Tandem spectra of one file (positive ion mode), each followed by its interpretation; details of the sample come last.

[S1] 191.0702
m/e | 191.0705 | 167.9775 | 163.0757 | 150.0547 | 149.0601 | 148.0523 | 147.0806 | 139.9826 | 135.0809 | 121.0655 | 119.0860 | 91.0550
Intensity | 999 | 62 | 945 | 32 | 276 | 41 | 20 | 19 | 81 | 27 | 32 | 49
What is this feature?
Peaks explained: 163.0757 C10H11O2+, 149.0601 C9H9O2+, 135.0809 C9H11O+, 91.0550 C7H7+. Composition C11H11O3+; not identified further. Eluted at 579 s.

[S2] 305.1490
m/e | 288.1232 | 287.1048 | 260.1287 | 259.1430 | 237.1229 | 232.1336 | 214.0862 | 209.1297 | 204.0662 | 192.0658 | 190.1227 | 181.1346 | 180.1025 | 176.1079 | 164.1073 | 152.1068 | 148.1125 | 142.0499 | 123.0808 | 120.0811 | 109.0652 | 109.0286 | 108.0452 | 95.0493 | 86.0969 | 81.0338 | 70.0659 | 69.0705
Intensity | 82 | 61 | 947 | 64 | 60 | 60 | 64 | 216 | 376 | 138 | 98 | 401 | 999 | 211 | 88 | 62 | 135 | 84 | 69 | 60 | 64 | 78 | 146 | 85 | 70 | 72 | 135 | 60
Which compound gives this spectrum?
Level 4: C16H21N2O4+. Eluted at 586 s.

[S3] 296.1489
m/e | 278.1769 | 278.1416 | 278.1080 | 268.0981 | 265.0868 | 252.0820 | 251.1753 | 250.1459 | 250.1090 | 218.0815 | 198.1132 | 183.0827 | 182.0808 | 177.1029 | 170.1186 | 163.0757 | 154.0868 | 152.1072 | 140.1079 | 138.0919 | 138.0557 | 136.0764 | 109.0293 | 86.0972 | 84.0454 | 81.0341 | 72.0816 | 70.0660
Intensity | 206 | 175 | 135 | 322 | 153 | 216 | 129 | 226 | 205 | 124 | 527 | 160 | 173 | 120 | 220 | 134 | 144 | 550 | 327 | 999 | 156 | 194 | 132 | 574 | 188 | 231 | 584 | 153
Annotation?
C15H22NO5+; most likely C15H21NO5 as [M+H]+. No structure assigned. Eluted at 580 s.

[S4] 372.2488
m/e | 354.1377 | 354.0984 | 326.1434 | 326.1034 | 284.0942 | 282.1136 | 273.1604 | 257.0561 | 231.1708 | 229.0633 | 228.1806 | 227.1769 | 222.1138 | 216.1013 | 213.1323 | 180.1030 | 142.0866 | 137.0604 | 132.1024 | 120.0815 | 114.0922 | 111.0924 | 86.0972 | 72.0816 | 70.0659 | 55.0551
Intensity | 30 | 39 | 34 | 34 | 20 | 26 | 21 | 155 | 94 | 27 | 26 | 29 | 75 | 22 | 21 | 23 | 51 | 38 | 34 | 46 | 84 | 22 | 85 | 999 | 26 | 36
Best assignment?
C18H34N3O5+; most likely C18H33N3O5 as [M+H]+. No structure assigned. Eluted at 589 s.

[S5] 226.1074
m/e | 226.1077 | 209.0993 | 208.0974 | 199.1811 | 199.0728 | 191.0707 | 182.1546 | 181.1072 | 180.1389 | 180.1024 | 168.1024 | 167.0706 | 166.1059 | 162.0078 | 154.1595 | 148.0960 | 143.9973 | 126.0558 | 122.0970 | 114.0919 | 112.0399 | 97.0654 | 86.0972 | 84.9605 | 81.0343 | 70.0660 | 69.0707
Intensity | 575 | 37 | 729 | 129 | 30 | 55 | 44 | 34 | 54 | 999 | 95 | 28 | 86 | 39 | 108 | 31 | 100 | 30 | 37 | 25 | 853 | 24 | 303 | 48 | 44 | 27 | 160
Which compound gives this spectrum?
Composition C11H16NO4+; not identified further. Eluted at 587 s.

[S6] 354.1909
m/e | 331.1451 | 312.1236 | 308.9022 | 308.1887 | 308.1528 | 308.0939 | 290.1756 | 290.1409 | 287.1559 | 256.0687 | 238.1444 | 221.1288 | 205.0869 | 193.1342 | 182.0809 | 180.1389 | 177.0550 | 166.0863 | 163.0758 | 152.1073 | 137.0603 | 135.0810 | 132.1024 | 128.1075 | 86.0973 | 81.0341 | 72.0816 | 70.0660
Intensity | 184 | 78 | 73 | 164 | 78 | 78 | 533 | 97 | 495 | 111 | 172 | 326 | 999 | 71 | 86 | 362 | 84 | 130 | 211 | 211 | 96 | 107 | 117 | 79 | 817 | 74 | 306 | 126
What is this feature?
C18H28NO6+; most likely C18H27NO6 as [M+H]+. No structure assigned. Likely class: Carboxylic acids and derivatives. Eluted at 582 s.

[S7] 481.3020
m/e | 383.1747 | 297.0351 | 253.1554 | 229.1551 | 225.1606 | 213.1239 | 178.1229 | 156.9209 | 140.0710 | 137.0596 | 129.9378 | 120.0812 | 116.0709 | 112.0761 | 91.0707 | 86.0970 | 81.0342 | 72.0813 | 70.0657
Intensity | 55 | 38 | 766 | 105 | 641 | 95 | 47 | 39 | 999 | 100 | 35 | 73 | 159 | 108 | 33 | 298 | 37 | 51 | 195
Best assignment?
C24H41N4O6+; most likely C24H40N4O6 as [M+H]+. No structure assigned. Likely class: Polypeptides. Eluted at 588 s.

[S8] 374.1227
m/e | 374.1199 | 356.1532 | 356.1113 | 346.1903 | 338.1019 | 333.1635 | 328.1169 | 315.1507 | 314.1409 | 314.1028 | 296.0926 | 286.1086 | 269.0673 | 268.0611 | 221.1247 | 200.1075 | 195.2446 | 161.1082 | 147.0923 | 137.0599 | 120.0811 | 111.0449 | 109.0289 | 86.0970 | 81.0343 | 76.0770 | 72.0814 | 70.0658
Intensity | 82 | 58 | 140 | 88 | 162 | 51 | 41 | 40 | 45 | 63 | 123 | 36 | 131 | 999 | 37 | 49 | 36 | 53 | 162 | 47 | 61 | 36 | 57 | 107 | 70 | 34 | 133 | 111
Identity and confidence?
Main product ions: 296.0926 C17H14NO4+, 268.0611 C15H10NO4+, 72.0814 C4H10N+, 70.0658 C4H8N+. Formula C19H19NO7 ([M+H]+), rings plus double bonds: 11. No structure assigned. Eluted at 589 s.

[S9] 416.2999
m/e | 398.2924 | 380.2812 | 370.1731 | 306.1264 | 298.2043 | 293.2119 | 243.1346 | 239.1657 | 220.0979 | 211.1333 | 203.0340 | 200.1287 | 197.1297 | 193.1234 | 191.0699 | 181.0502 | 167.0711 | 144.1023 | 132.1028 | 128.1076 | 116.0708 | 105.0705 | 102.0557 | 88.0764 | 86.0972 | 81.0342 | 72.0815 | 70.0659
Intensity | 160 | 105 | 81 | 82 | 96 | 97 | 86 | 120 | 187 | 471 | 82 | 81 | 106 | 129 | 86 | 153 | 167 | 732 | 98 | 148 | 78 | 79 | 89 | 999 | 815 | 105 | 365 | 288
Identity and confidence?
Main product ions: 88.0764 C4H10NO+, 86.0972 C5H12N+. C22H42NO6+; most likely C22H41NO6 as [M+H]+. No structure assigned. Eluted at 581 s.

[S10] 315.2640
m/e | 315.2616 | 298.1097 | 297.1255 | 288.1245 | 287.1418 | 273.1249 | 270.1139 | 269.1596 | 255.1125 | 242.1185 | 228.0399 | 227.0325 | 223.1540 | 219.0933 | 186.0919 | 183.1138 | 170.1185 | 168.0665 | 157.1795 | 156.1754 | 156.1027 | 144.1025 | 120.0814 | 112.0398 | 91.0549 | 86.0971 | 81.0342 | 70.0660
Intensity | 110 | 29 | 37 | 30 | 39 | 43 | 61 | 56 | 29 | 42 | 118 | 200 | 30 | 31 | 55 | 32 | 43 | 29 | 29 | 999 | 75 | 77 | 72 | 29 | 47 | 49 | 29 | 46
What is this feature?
C17H35N2O3+; most likely C17H34N2O3 as [M+H]+. No structure assigned. Likely class: Carboxylic acids and derivatives. Eluted at 582 s.

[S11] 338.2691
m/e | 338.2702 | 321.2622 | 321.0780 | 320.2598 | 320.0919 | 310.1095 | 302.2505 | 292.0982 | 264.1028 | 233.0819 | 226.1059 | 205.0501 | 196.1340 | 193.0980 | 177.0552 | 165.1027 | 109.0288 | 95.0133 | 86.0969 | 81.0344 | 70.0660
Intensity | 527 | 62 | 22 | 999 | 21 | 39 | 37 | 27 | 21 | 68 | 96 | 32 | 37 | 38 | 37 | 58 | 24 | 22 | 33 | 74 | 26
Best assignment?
Peaks explained: 320.2598 C20H34NO2+, 81.0344 C5H5O+. C20H36NO3+; most likely C20H35NO3 as [M+H]+. No structure assigned. Eluted at 584 s.

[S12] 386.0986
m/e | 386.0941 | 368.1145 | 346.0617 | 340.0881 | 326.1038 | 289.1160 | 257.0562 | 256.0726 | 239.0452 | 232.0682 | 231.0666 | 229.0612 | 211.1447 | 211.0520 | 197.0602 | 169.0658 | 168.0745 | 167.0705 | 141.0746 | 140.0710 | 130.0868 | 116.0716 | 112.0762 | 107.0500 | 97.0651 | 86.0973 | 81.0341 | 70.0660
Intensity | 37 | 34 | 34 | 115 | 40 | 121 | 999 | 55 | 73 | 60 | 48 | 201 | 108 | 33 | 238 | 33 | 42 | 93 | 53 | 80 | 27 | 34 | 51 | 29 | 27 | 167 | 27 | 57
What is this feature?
Formula C16H17F2N3O4S ([M+H]+), rings plus double bonds: 9. No structure assigned. Eluted at 591 s.

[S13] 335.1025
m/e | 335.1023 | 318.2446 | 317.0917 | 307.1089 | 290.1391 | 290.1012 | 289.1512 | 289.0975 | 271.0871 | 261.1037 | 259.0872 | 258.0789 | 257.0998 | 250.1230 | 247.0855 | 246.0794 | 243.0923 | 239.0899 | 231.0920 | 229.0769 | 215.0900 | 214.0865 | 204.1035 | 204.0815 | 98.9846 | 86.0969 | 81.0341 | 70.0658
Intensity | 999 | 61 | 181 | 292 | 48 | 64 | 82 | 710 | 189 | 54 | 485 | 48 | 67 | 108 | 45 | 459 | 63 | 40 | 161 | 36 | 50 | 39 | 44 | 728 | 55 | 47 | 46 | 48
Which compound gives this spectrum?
C19H15N2O4+; most likely C19H14N2O4 as [M+H]+. No structure assigned. Eluted at 588 s.

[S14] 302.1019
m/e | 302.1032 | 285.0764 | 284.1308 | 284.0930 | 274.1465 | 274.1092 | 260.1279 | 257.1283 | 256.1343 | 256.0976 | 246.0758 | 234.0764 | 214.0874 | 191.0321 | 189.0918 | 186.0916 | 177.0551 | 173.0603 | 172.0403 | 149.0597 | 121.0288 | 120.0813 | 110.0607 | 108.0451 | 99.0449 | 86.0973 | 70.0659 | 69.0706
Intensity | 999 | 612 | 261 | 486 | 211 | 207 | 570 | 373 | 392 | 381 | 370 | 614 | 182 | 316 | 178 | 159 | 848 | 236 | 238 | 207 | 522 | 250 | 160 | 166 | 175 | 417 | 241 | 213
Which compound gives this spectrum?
Composition C16H16NO5+; not identified further. Eluted at 586 s.

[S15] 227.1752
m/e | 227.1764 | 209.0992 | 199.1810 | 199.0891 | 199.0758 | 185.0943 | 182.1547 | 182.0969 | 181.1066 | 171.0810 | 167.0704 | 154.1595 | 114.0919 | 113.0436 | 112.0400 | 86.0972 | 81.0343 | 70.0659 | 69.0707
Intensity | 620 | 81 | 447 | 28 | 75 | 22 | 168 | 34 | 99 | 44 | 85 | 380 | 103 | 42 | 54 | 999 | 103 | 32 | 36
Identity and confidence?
Composition C12H23N2O2+; not identified further. Likely class: Carboxylic acids and derivatives. Eluted at 586 s.

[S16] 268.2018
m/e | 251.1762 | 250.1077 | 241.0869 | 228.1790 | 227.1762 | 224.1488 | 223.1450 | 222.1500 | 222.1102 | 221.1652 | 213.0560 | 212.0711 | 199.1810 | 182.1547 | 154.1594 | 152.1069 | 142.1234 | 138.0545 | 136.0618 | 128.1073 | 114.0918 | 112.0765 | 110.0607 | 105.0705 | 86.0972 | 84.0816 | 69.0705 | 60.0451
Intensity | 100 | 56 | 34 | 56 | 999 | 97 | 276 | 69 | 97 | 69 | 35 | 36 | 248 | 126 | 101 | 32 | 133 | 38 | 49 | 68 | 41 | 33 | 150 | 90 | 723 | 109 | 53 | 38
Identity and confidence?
Composition C14H26N3O2+; not identified further. Eluted at 588 s.

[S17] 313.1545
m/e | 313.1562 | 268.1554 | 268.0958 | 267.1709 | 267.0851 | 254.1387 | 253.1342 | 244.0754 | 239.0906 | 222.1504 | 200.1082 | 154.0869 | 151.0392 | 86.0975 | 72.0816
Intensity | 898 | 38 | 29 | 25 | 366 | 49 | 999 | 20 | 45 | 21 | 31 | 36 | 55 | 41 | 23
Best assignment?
C18H21N2O3+; most likely C18H20N2O3 as [M+H]+. No structure assigned. Eluted at 587 s.

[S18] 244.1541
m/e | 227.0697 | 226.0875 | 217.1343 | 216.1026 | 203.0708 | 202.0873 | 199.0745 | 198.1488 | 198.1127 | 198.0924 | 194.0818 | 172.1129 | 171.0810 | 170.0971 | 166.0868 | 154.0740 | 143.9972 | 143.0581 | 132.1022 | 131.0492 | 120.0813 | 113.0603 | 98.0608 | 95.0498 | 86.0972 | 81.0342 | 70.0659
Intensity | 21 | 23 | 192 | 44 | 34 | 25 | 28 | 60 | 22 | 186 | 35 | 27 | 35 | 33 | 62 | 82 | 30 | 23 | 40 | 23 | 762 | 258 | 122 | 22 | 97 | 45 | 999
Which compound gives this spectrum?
Fragments: 120.0813 C8H10N+, 70.0659 C4H8N+. Composition C12H22NO4+; not identified further. Likely class: Carboxylic acids and derivatives. Eluted at 585 s.

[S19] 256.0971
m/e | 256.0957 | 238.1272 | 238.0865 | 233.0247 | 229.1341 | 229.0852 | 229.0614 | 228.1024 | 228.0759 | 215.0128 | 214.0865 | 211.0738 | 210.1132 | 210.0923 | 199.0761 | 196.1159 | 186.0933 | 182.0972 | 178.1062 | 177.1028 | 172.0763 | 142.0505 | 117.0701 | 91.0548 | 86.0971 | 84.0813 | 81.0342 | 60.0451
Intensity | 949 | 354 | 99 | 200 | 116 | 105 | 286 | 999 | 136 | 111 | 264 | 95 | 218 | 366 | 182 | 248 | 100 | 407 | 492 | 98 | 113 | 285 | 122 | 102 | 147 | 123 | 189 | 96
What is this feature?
Composition C15H14NO3+; not identified further. Eluted at 587 s.

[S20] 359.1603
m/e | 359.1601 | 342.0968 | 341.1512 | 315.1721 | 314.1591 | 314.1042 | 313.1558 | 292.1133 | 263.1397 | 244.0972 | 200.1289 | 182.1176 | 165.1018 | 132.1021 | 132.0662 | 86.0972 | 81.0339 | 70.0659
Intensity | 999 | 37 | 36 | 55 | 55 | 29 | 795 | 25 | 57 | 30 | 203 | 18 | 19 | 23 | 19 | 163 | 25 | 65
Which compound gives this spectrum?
Tentative composition C19H23N2O5+. Eluted at 585 s.

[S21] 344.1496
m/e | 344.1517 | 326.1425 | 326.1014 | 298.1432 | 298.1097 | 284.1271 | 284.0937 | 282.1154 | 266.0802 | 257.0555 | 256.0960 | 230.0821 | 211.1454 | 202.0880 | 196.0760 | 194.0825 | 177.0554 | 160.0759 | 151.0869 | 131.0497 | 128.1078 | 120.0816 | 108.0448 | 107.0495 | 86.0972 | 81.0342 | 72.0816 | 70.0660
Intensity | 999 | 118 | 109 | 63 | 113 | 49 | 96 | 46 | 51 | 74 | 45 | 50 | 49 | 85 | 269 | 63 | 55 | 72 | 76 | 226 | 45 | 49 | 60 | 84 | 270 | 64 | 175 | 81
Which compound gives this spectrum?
Composition C19H22NO5+; not identified further. Eluted at 585 s.

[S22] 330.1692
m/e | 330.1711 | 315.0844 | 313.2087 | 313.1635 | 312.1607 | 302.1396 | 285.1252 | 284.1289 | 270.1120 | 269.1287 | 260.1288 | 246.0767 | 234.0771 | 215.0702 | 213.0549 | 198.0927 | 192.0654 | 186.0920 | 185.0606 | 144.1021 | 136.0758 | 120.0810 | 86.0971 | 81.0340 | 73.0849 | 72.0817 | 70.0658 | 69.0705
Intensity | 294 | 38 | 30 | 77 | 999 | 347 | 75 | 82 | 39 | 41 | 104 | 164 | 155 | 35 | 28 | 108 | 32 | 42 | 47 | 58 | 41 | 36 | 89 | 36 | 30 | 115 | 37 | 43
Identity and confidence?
Fragment formulas: 312.1607 C19H22NO3+, 302.1396 C17H20NO4+, 246.0767 C13H12NO4+, 234.0771 C12H12NO4+, 198.0927 C13H12NO+, 72.0817 C4H10N+. C19H24NO4+; most likely C19H23NO4 as [M+H]+. No structure assigned. Eluted at 581 s.

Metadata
Source given for the study: cereal vinegar sediment (food)
Mass spectrometer: Q Exactive HF-X
Study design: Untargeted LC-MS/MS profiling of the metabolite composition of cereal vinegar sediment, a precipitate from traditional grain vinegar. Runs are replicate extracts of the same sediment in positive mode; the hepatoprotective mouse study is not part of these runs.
Method: positive mode, HSS T3, Q Exactive HF-X
Extract: 80% methanol
Material: cereal vinegar sediment
Study: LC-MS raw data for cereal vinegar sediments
